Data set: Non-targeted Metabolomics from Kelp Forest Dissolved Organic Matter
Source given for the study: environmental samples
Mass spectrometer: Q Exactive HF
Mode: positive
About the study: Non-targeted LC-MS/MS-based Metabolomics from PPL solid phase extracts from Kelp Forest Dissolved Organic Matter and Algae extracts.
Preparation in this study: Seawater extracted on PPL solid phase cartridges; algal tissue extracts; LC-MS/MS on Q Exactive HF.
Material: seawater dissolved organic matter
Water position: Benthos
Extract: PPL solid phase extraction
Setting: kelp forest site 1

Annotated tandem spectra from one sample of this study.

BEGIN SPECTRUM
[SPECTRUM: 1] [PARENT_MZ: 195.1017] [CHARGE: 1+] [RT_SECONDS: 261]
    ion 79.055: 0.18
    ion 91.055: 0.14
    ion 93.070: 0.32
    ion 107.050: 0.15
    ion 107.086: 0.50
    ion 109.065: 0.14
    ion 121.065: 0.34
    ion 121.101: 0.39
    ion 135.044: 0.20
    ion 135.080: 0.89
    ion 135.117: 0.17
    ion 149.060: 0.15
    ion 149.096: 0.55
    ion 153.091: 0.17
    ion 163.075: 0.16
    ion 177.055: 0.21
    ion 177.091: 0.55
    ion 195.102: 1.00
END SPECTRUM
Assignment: Composition C11H15O3+; not identified further.
Peaks:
  79.055 C6H7+
  91.055 C7H7+
  93.070 C7H9+
  107.050 C7H7O+
  107.086 C8H11+
  109.065 C7H9O+
  121.065 C8H9O+
  121.101 C9H13+
  135.044 C8H7O2+
  135.080 C9H11O+
  149.060 C9H9O2+
  149.096 C10H13O+
  153.091 C9H13O2+
  163.075 C10H11O2+
  177.091 C11H13O2+
  195.102 precursor

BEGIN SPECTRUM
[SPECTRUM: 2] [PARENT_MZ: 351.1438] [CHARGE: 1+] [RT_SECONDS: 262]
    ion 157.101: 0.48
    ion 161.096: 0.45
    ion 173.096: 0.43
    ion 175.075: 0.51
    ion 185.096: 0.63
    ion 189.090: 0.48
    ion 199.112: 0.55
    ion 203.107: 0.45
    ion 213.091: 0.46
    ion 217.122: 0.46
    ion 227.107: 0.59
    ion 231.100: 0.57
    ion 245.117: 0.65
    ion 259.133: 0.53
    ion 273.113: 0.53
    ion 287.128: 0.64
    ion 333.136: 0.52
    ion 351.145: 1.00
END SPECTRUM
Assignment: C18H23O7+; most likely C18H22O7 as [M+H]+. No structure assigned.
Peaks:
  157.101 C12H13+
  161.096 C11H13O+
  173.096 C12H13O+
  175.075 C11H11O2+
  185.096 C13H13O+
  199.112 C14H15O+
  203.107 C13H15O2+
  213.091 C14H13O2+
  217.122 C14H17O2+
  227.107 C15H15O2+
  245.117 C15H17O3+
  273.113 C16H17O4+
  351.145 precursor

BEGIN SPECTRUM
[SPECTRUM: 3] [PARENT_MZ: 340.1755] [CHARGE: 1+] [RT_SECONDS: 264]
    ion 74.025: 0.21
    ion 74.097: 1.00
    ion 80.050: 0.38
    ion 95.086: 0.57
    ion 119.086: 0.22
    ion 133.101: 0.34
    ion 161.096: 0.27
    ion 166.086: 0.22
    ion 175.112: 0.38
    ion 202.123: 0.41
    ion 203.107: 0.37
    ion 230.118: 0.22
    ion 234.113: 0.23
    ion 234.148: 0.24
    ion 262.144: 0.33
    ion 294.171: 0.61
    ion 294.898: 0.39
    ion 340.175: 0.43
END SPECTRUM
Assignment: C17H26NO6+; most likely C17H25NO6 as [M+H]+. No structure assigned. Class: Carboxylic acids and derivatives.
Peaks:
  74.025 C2H4NO2+
  74.097 C4H12N+
  80.050 C5H6N+
  95.086 C7H11+
  119.086 C9H11+
  133.101 C10H13+
  161.096 C11H13O+
  166.086 C9H12NO2+
  175.112 C12H15O+
  202.123 C13H16NO+
  203.107 C13H15O2+
  230.118 C14H16NO2+
  234.113 C13H16NO3+
  262.144 C15H20NO3+
  294.171 C16H24NO4+
  340.175 precursor

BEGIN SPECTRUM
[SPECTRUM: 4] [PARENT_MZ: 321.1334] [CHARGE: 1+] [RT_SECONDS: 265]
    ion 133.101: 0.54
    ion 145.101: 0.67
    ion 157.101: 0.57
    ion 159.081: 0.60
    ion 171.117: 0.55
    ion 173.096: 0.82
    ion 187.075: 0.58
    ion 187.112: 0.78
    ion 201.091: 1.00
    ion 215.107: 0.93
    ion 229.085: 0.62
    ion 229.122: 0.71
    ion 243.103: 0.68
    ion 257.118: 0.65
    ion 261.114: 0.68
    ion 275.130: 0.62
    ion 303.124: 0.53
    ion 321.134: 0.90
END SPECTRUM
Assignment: Composition C17H21O6+; not identified further.
Peaks:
  133.101 C10H13+
  145.101 C11H13+
  157.101 C12H13+
  159.081 C11H11O+
  171.117 C13H15+
  173.096 C12H13O+
  187.075 C12H11O2+
  187.112 C13H15O+
  201.091 C13H13O2+
  215.107 C14H15O2+
  229.122 C15H17O2+
  243.103 C15H15O3+
  257.118 C16H17O3+
  261.114 C15H17O4+
  275.130 C16H19O4+
  303.124 C17H19O5+
  321.134 precursor

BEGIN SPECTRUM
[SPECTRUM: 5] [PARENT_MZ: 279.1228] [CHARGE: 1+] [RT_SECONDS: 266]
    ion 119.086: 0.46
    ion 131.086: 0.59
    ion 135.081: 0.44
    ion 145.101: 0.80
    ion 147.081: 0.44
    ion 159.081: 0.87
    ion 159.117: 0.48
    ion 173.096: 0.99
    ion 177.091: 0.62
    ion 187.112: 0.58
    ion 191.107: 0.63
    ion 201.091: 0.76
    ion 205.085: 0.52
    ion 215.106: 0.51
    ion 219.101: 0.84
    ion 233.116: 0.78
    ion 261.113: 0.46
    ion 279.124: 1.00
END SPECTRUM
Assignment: Composition C15H19O5+; not identified further.
Peaks:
  119.086 C9H11+
  131.086 C10H11+
  135.081 C9H11O+
  145.101 C11H13+
  147.081 C10H11O+
  159.081 C11H11O+
  159.117 C12H15+
  173.096 C12H13O+
  177.091 C11H13O2+
  187.112 C13H15O+
  191.107 C12H15O2+
  201.091 C13H13O2+
  215.106 C14H15O2+
  261.113 C15H17O4+
  279.124 precursor

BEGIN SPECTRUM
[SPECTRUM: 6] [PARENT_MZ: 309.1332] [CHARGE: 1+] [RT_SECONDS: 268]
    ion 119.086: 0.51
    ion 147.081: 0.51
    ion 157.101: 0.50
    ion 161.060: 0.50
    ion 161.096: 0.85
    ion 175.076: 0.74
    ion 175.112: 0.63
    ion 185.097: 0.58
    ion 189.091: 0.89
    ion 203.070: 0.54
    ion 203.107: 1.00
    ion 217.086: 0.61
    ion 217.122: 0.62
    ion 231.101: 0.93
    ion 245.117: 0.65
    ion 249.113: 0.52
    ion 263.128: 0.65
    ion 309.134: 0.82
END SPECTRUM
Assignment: Composition C16H21O6+; not identified further.
Peaks:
  119.086 C9H11+
  147.081 C10H11O+
  157.101 C12H13+
  161.060 C10H9O2+
  161.096 C11H13O+
  175.076 C11H11O2+
  175.112 C12H15O+
  185.097 C13H13O+
  189.091 C12H13O2+
  203.070 C12H11O3+
  203.107 C13H15O2+
  217.086 C13H13O3+
  231.101 C14H15O3+
  245.117 C15H17O3+
  249.113 C14H17O4+
  263.128 C15H19O4+
  309.134 precursor

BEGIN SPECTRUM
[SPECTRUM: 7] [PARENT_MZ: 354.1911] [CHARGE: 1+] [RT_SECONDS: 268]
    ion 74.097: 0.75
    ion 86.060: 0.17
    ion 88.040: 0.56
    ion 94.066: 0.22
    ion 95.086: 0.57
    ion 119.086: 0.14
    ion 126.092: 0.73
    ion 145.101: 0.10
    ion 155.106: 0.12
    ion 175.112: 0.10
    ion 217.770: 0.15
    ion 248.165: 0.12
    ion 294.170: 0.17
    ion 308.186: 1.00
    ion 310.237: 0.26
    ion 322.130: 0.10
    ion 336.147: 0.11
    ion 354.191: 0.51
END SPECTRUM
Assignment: Composition C18H28NO6+; not identified further.
Peaks:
  74.097 C4H12N+
  86.060 C4H8NO+
  88.040 C3H6NO2+
  94.066 C6H8N+
  95.086 C7H11+
  119.086 C9H11+
  126.092 C7H12NO+
  145.101 C11H13+
  155.106 C9H15O2+
  175.112 C12H15O+
  248.165 C15H22NO2+
  294.170 C16H24NO4+
  308.186 C17H26NO4+
  354.191 precursor

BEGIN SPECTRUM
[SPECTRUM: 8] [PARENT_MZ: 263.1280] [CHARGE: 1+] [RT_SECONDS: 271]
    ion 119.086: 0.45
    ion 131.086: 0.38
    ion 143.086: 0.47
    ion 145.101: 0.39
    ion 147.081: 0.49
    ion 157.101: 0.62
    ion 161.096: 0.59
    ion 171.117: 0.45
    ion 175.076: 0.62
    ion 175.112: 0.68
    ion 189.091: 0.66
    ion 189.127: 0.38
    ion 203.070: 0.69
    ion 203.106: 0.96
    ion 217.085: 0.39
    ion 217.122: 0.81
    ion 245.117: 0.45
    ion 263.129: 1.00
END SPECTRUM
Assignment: Composition C15H19O4+; not identified further.
Peaks:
  119.086 C9H11+
  131.086 C10H11+
  143.086 C11H11+
  145.101 C11H13+
  147.081 C10H11O+
  157.101 C12H13+
  161.096 C11H13O+
  171.117 C13H15+
  175.076 C11H11O2+
  175.112 C12H15O+
  189.091 C12H13O2+
  189.127 C13H17O+
  203.070 C12H11O3+
  203.106 C13H15O2+
  245.117 C15H17O3+
  263.129 precursor

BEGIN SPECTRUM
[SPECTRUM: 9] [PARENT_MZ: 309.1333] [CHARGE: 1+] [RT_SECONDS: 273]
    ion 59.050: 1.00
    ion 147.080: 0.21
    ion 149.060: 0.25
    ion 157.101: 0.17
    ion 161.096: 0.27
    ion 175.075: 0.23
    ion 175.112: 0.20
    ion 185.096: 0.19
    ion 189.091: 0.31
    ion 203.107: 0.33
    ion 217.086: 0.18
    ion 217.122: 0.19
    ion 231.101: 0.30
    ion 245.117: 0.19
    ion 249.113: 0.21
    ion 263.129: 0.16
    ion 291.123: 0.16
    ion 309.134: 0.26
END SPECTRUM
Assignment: C16H21O6+; most likely C16H20O6 as [M+H]+. No structure assigned.
Peaks:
  59.050 C3H7O+
  147.080 C10H11O+
  149.060 C9H9O2+
  157.101 C12H13+
  161.096 C11H13O+
  175.075 C11H11O2+
  175.112 C12H15O+
  185.096 C13H13O+
  189.091 C12H13O2+
  203.107 C13H15O2+
  217.086 C13H13O3+
  217.122 C14H17O2+
  231.101 C14H15O3+
  245.117 C15H17O3+
  249.113 C14H17O4+
  263.129 C15H19O4+
  291.123 C16H19O5+
  309.134 precursor

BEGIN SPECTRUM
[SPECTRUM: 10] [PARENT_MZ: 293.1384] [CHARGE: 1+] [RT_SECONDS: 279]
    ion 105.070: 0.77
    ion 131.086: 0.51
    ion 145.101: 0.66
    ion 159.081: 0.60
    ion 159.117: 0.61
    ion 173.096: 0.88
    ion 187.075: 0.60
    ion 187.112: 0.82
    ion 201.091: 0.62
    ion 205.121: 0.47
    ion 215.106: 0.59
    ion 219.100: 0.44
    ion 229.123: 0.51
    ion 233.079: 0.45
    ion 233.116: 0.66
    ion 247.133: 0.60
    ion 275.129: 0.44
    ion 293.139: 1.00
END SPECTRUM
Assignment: Composition C16H21O5+; not identified further.
Peaks:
  105.070 C8H9+
  131.086 C10H11+
  145.101 C11H13+
  159.081 C11H11O+
  159.117 C12H15+
  173.096 C12H13O+
  187.075 C12H11O2+
  187.112 C13H15O+
  201.091 C13H13O2+
  229.123 C15H17O2+
  247.133 C15H19O3+
  275.129 C16H19O4+
  293.139 precursor

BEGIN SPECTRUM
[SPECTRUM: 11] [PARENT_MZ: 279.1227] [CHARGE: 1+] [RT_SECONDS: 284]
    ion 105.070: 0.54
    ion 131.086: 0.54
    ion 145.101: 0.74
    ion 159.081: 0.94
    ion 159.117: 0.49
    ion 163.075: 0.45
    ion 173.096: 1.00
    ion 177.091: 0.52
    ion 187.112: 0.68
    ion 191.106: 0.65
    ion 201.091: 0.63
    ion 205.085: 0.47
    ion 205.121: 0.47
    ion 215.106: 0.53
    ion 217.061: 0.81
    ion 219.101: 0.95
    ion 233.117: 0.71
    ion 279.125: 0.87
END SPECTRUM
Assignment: Composition C15H19O5+; not identified further.
Peaks:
  105.070 C8H9+
  131.086 C10H11+
  145.101 C11H13+
  159.081 C11H11O+
  159.117 C12H15+
  163.075 C10H11O2+
  173.096 C12H13O+
  177.091 C11H13O2+
  187.112 C13H15O+
  191.106 C12H15O2+
  279.125 precursor

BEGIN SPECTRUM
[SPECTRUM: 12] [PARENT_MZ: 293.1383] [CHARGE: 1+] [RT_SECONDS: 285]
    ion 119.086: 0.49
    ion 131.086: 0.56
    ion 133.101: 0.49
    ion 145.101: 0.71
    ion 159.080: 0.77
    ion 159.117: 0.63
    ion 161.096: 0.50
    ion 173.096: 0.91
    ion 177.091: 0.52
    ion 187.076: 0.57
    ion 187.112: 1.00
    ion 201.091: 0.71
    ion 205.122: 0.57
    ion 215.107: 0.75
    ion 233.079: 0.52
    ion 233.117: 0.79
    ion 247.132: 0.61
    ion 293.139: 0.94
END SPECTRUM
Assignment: Composition C16H21O5+; not identified further.
Peaks:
  119.086 C9H11+
  131.086 C10H11+
  133.101 C10H13+
  145.101 C11H13+
  159.080 C11H11O+
  159.117 C12H15+
  161.096 C11H13O+
  173.096 C12H13O+
  177.091 C11H13O2+
  187.076 C12H11O2+
  187.112 C13H15O+
  201.091 C13H13O2+
  215.107 C14H15O2+
  293.139 precursor
